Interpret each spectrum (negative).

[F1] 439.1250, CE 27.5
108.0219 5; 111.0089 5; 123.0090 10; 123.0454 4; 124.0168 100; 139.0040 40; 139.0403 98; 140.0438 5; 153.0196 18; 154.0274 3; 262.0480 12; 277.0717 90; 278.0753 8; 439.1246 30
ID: C20H23O11-; most likely C20H24O11 as [M-H]-. No structure assigned. Confidence 0.99.
Assigned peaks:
111.0089: C5H3O3-
123.0454: C7H7O2-
124.0168: C6H4O3-•
139.0403: C7H7O3-
153.0196: C7H5O4-
262.0480: C13H10O6-•
277.0717: C14H13O6-
439.1246: precursor

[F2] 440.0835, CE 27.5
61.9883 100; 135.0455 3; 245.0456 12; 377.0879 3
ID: Precursor ion composition C18H18NO12-; no structure assigned.
Assigned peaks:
245.0456: C13H9O5-

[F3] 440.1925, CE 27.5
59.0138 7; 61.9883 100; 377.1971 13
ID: Ion formula probably C21H30NO9-. Confidence 0.68.
Assigned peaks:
59.0138: C2H3O2-

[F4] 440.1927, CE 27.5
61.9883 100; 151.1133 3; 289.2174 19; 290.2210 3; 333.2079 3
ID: Precursor ion composition C21H30NO9-; no structure assigned.
Assigned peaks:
289.2174: C19H29O2-

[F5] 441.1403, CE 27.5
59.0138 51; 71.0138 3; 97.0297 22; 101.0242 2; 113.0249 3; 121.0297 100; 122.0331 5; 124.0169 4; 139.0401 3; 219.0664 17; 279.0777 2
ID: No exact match. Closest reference: 1,5-anhydro-2-O-(6-O-benzoyl-alpha-L-galactopyranosyl)-D-glucitol, O=C(OCC1OC(OC2COC(CO)C(O)C2O)C(O)C(O)C1O)c1ccccc1 ([M-H]- 429.1402), shifted by +12.0000 (+C). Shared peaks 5, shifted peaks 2. So [M-H]- of C20H26O11. The scaffold is a hypothesis.
Assigned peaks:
59.0138: C2H3O2-
71.0138: C3H3O2-
97.0297: C5H5O2-
101.0242: C4H5O3-
113.0249: C5H5O3-
121.0297: C7H5O2-
219.0664: C12H11O4-

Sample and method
Species named by the depositors: Hypericum longistylum
MS platform: Q Exactive
Dataset: Reference metabolome of Hypericum longistylum, several tissues, redundant spectra removed
